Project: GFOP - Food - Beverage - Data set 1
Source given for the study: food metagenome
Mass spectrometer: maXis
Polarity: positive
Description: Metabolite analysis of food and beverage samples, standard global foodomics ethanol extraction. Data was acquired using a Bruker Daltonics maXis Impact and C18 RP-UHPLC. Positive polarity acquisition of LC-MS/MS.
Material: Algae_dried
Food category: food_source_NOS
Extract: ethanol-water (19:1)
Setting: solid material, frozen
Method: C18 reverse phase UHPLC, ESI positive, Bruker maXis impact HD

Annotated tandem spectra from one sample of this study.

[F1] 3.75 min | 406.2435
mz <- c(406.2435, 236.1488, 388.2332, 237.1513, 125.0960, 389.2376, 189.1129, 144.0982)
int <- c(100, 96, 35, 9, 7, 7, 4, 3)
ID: Likely formula C19H35NO8 ([M+H]+, ion C19H36NO8+). Class: Fatty Acyls. Estimated probability 0.97.
Peaks:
125.0960 C8H13O+
236.1488 C10H22NO5+
388.2332 C19H34NO7+ (H2O lost)
406.2435 C19H36NO8+ precursor

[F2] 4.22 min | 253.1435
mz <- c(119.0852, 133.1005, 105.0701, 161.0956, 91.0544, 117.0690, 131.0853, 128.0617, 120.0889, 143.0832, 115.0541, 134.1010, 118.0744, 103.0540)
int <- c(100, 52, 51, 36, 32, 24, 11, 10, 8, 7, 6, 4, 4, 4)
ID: Likely formula C14H20O4 ([M+H]+, ion C14H21O4+). Estimated probability 0.84.
Peaks:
91.0544 C7H7+
105.0701 C8H9+
115.0541 C9H7+
117.0690 C9H9+
119.0852 C9H11+
131.0853 C10H11+
133.1005 C10H13+
161.0956 C11H13O+ (C3H8O3 lost)

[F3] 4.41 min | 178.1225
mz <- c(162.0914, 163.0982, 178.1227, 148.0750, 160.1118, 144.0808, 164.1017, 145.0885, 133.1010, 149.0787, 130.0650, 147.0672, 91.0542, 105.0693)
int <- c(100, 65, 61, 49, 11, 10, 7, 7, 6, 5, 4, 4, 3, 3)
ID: Likely formula C11H15NO ([M+H]+, ion C11H16NO+). Estimated probability 0.97.
Peaks:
130.0650 C9H8N+ (C2H8O lost)
133.1010 C10H13+ (CH3NO lost)
144.0808 C10H10N+ (CH6O lost)
148.0750 C9H10NO+ (C2H6 lost)
160.1118 C11H14N+ (H2O lost)
162.0914 C10H12NO+ (CH4 lost)
163.0982 C10H13NO+•
178.1227 C11H16NO+ precursor

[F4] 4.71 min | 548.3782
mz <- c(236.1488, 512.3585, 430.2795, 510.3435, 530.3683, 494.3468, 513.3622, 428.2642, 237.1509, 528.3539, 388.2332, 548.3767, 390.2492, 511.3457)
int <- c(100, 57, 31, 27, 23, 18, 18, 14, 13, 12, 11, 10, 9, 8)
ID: Likely formula C28H53NO9 ([M+H]+, ion C28H54NO9+). Estimated probability 0.96.
Peaks:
236.1488 C10H22NO5+
388.2332 C19H34NO7+
390.2492 C19H36NO7+
430.2795 C22H40NO7+
494.3468 C28H48NO6+ (3 H2O lost)
512.3585 C28H50NO7+ (2 H2O lost)
530.3683 C28H52NO8+ (H2O lost)
548.3767 C28H54NO9+ precursor

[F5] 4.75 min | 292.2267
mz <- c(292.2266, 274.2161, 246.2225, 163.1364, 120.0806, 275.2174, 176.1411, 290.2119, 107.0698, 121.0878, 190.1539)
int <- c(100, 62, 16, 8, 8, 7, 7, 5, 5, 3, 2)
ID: Likely formula C18H29NO2 ([M+H]+, ion C18H30NO2+). Estimated probability 0.99.
Peaks:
120.0806 C8H10N+
246.2225 C17H28N+ (CH2O2 lost)
274.2161 C18H28NO+ (H2O lost)
292.2266 C18H30NO2+ precursor

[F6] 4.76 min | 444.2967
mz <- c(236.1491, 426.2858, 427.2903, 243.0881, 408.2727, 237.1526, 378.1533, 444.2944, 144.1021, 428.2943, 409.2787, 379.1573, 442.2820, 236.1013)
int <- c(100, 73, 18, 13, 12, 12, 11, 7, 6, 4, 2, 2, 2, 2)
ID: Best ion formula, uncertain: C23H42NO7+. Estimated probability 0.78.
Peaks:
144.1021 C7H14NO2+
236.1491 C10H22NO5+
408.2727 C23H38NO5+ (2 H2O lost)
426.2858 C23H40NO6+ (H2O lost)
444.2944 C23H42NO7+ precursor

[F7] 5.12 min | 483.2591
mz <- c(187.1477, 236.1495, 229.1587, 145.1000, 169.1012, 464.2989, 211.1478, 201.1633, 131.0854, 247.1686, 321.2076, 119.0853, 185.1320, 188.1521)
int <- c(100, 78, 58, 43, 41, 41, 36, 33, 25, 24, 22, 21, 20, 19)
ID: Composition C25H39O9+; not identified further. Estimated probability 0.98.
Peaks:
119.0853 C9H11+
131.0854 C10H11+
145.1000 C11H13+
169.1012 C13H13+
185.1320 C14H17+
187.1477 C14H19+
201.1633 C15H21+
211.1478 C16H19+
229.1587 C16H21O+
247.1686 C16H23O2+
321.2076 C19H29O4+

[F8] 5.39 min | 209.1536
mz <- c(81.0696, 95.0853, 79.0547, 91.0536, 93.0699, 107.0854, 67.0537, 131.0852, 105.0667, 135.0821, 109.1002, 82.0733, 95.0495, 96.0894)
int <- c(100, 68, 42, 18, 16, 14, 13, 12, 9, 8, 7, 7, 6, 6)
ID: Composition C13H21O2+; not identified further. Estimated probability 1.00.
Peaks:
67.0537 C5H7+
79.0547 C6H7+
81.0696 C6H9+
91.0536 C7H7+
93.0699 C7H9+
95.0495 C6H7O+
95.0853 C7H11+
107.0854 C8H11+
109.1002 C8H13+
131.0852 C10H11+ (C3H10O2 lost)
